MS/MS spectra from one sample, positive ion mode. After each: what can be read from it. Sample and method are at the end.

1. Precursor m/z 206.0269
206.027:100[precursor] 178.032:8[C9H8NOS+ (CO lost)] 150.037:2[C8H8NS+ (C2O2 lost)] 133.052:1[C8H7NO+•] 134.060:1[C8H8NO+ (C2OS lost)]
ID: Ion formula C10H8NO2S+; adduct and structure open. (p = 0.99).

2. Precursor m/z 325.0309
222.022:100[C10H8NO3S+ (C3H5NOS lost)] 307.020:24[C13H11N2O3S2+ (H2O lost)] 325.031:19[precursor] 279.026:12[C12H11N2O2S2+ (CH2O2 lost)] 261.015:12[C12H9N2OS2+ (CH2O2 + H2O lost)] 219.988:7[C10H6NOS2+ (C3H7NO3 lost)] 176.016:7[C9H6NOS+ (C4H7NO3S lost)]
ID: Ion C13H13N2O4S2+, likely [M+H]+ of C13H12N2O4S2; structure open. (p = 1.00).
Candidates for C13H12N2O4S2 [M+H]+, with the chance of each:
O=C(NC(CS)C(=O)O)c1csc(-c2ccccc2O)n1 (in silico) (18%)
other (82%)

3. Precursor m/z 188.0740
188.074:100[precursor] 142.068:73[C7H12NS+ (CH2O2 lost)] 119.016:32[C4H7O2S+ (C4H7N lost)] 101.006:25[C4H5OS+ (C4H9NO lost)]
ID: Ion formula C8H14NO2S+; adduct and structure open. (p = 1.00).

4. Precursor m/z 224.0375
224.038:100[precursor] 120.044:66[C7H6NO+ (C3H4O2S lost)] 178.032:41[C9H8NOS+ (CH2O2 lost)] 113.964:11 159.969:10 141.959:9 131.974:4 86.990:4[C3H3OS+ (C7H7NO2 lost)] 105.001:4[C3H5O2S+ (C7H5NO lost)] 155.975:3 206.027:2
ID: Tentative: Dihydroaeruginoic acid (C10H9NO3S, [M+H]+), O=C(O)C1CSC(c2ccccc2O)=N1, or a close isomer. Class: Organic acids and derivatives / Carboxylic acids and derivatives.

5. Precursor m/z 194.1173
194.117:100[precursor] 135.044:44[C8H7O2+ (C3H9N lost)] 107.049:3[C7H7O+ (C4H9NO lost)]
ID: Ion formula C11H16NO2+; adduct and structure open. (p = 0.99).

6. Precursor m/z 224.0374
224.038:100[precursor] 120.044:64[C7H6NO+ (C3H4O2S lost)] 178.032:40[C9H8NOS+ (CH2O2 lost)] 113.964:16[C3NO2S+ (C7H10O lost)] 159.969:13 141.959:12[C4NO3S+ (C6H10 lost)] 131.974:5[C3H2NO3S+ (C7H8 lost)] 105.001:4[C3H5O2S+ (C7H5NO lost)] 86.990:4[C3H3OS+ (C7H7NO2 lost)]
ID: Best structure, with high confidence: Dihydroaeruginoic acid, O=C(O)C1CSC(c2ccccc2O)=N1 (C10H9NO3S, [M+H]+). Class: Carboxylic acids and derivatives. (p = 0.93).
Candidates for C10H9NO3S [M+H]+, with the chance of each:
Dihydroaeruginoic acid, O=C(O)C1CSC(c2ccccc2O)=N1 (93%)
other (7%)

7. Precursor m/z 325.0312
222.022:100[C10H8NO3S+ (C3H5NOS lost)] 307.021:25[C13H11N2O3S2+ (H2O lost)] 325.031:19[precursor] 279.026:12[C12H11N2O2S2+ (CH2O2 lost)] 261.015:11[C12H9N2OS2+ (CH2O2 + H2O lost)] 190.032:7[C10H8NOS+ (C3H5NO3S lost)] 219.988:7[C10H6NOS2+ (C3H7NO3 lost)] 176.016:6[C9H6NOS+ (C4H7NO3S lost)] 172.952:4 138.055:4
ID: Ion C13H13N2O4S2+, likely [M+H]+ of C13H12N2O4S2; structure open. (p = 0.99).
Candidates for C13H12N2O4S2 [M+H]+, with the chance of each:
O=C(NC(CS)C(=O)O)c1csc(-c2ccccc2O)n1 (in silico) (18%)
other (82%)

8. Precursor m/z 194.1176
194.117:100[precursor] 135.044:41[C8H7O2+ (C3H9N lost)] 107.049:3[C7H7O+ (C4H9NO lost)]
ID: Ion formula C11H16NO2+; adduct and structure open. (p = 0.99).

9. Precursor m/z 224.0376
224.038:100[precursor] 120.044:61[C7H6NO+ (C3H4O2S lost)] 178.032:39[C9H8NOS+ (CH2O2 lost)] 113.964:19[C3NO2S+ (C7H10O lost)] 159.969:14 141.959:12[C4NO3S+ (C6H10 lost)] 131.974:6[C3H2NO3S+ (C7H8 lost)] 86.990:4[C3H3OS+ (C7H7NO2 lost)] 105.000:3[C3H5O2S+ (C7H5NO lost)] 182.985:2
ID: Best structure, with high confidence: Dihydroaeruginoic acid, O=C(O)C1CSC(c2ccccc2O)=N1 (C10H9NO3S, [M+H]+). Class: Carboxylic acids and derivatives. (p = 0.93).
Candidates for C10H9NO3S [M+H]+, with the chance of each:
Dihydroaeruginoic acid, O=C(O)C1CSC(c2ccccc2O)=N1 (93%)
other (7%)

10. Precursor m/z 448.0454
289.010:100[C13H9N2O2S2+ (C6H9NO2S lost)] 261.015:58[C12H9N2OS2+ (C7H9NO3S lost)] 219.989:46[C10H6NOS2+] 271.053:24[C14H11N2O2S+ (C5H7NO2S2 lost)] 448.046:23[precursor] 212.038:18[C9H10NO3S+] 414.058:15[C19H16N3O4S2+ (H2S lost)] 160.042:13[C6H10NO2S+] 138.055:8[C7H8NO2+] 296.049:5[C15H10N3O2S+ (C4H8O2S2 lost)] 415.066:5 328.990:4 203.027:4[C10H7N2OS+] 370.068:4[C18H16N3O2S2+ (CH2O2S lost)] 386.046:4 114.037:3 285.070:3
ID: Ion C19H18N3O4S3+, likely [M+H]+ of C19H17N3O4S3; structure open. (p = 0.93).

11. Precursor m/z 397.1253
190.032:100[C10H8NOS+] 397.125:88[precursor] 365.099:35[C17H21N2O3S2+ (CH4O lost)] 212.074:31[C10H14NO2S+ (C8H11NO2S lost)] 379.115:23[C18H23N2O3S2+ (H2O lost)] 244.100:18[C11H18NO3S+ (C7H7NOS lost)] 180.048:9[C9H10NOS+] 186.058:8[C8H12NO2S+] 218.085:8[C9H16NO3S+ (C9H9NOS lost)] 200.074:5[C9H14NO2S+ (C9H11NO2S lost)] 113.042:5[C6H9S+] 207.059:4[C10H11N2OS+ (C8H14O3S lost)] 204.048:3
ID: Ion C18H25N2O4S2+, likely [M+H]+ of C18H24N2O4S2; structure open. (p = 0.98).
Candidates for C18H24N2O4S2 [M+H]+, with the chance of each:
COC(=O)C(C)(C)C(O)C1CSC(C2CSC(c3ccccc3O)=N2)N1 (in silico) (6%)
COC(=O)C(C)CC(O)C1CSC(C2CSC(c3ccccc3O)=N2)N1 (in silico) (5%)
COC(=O)CCCC(O)C1CSC(C2CSC(c3ccccc3O)=N2)N1 (in silico) (3%)
other (86%)

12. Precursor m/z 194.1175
194.117:100[precursor] 135.044:42[C8H7O2+ (C3H9N lost)] 107.049:3[C7H7O+ (C4H9NO lost)]
ID: Ion formula C11H16NO2+; adduct and structure open. (p = 0.99).

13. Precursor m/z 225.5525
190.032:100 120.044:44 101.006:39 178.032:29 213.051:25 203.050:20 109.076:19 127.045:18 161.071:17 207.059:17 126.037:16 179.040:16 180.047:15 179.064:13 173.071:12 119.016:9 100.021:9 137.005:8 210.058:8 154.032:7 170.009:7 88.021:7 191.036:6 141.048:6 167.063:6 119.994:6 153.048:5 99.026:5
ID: Unknown.

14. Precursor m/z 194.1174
194.117:100[precursor] 135.044:44[C8H7O2+ (C3H9N lost)] 107.049:3[C7H7O+ (C4H9NO lost)] 166.086:2[C9H12NO2+ (C2H4 lost)]
ID: Ion formula C11H16NO2+; adduct and structure open. (p = 0.99).

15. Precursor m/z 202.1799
202.180:100[precursor] 102.091:34[C5H12NO+ (C6H12O lost)] 123.117:2[C9H15+ (C2H9NO2 lost)] 85.065:2[C5H9O+ (C6H15NO lost)] 146.118:1[C7H16NO2+ (C4H8 lost)]
ID: Level 2: 4-Hydroxy-1-(2-hydroxyethyl)-2,2,6,6-tetramethylpiperidine | C11H23NO2 | [M+H]+ | CC1(C)CC(O)CC(C)(C)N1CCO.

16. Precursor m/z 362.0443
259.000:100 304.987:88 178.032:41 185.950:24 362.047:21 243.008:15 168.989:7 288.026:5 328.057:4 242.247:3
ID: No annotation.

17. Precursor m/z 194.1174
194.117:100[precursor] 135.044:45[C8H7O2+ (C3H9N lost)] 107.049:3[C7H7O+ (C4H9NO lost)]
ID: Ion formula C11H16NO2+; adduct and structure open. (p = 0.99).

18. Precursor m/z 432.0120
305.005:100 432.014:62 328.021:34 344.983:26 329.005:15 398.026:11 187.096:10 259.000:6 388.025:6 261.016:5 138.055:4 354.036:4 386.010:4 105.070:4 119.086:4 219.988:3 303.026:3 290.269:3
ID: Unassigned.

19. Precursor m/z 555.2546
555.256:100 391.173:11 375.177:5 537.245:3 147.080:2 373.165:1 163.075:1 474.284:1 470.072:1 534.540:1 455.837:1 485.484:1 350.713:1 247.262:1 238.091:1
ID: No annotation.

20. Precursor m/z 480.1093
293.041:100[C13H13N2O2S2+ (C8H13NO2S lost)] 222.004:50[C10H8NOS2+] 276.015:12 275.031:11[C13H11N2OS2+] 190.032:10[C10H8NOS+] 205.043:7[C10H9N2OS+] 178.032:4[C9H8NOS+] 359.052:4[C17H15N2O3S2+ (C4H11NOS lost)]
ID: Ion C21H26N3O4S3+, likely [M+H]+ of C21H25N3O4S3; structure open. Class: Carboxylic acids and derivatives. (p = 0.96).

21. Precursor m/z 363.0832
331.057:100[C16H15N2O2S2+ (CH4O lost)] 190.032:52[C10H8NOS+ (C7H11NO2S lost)] 166.032:43[C8H8NOS+ (C9H11NO2S lost)] 178.032:9[C9H8NOS+ (C8H11NO2S lost)] 363.084:7[precursor] 212.020:6[C9H10NOS2+ (C8H9NO2 lost)] 165.024:3 210.058:3
ID: Best ion formula, uncertain: C17H19N2O3S2+. (p = 0.73).

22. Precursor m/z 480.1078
190.032:100[C10H8NOS+] 293.041:86[C13H13N2O2S2+ (C8H13NO2S lost)] 265.046:78[C12H13N2OS2+] 480.108:78[precursor] 188.074:33[C8H14NO2S+] 180.048:31[C9H10NOS+] 222.004:21[C10H8NOS2+] 379.060:20[C17H19N2O2S3+ (C4H7NO2 lost)] 100.021:17[C4H6NS+] 363.083:17[C17H19N2O3S2+ (C4H7NOS lost)] 178.032:14[C9H8NOS+] 137.005:14[C7H5OS+] 112.021:12[C5H6NS+] 140.016:11[C6H6NOS+] 146.009:10[C5H8NS2+] 196.079:10[C10H14NOS+] 207.059:10[C10H11N2OS+] 274.056:9[C11H16NO3S2+] 142.068:9[C7H12NS+] 327.083:8[C14H19N2O3S2+ (C7H7NOS lost)] 230.067:7[C10H16NOS2+] 161.071:6[C9H9N2O+] 224.020:6[C10H10NOS2+] 402.130:5[C20H24N3O2S2+ (CH2O2S lost)] 173.071:5[C10H9N2O+] 179.118:5[C10H15N2O+] 226.035:5[C10H12NOS2+] 191.040:4
ID: Ion C21H26N3O4S3+, likely [M+H]+ of C21H25N3O4S3; structure open. Class: Carboxylic acids and derivatives. (p = 1.00).
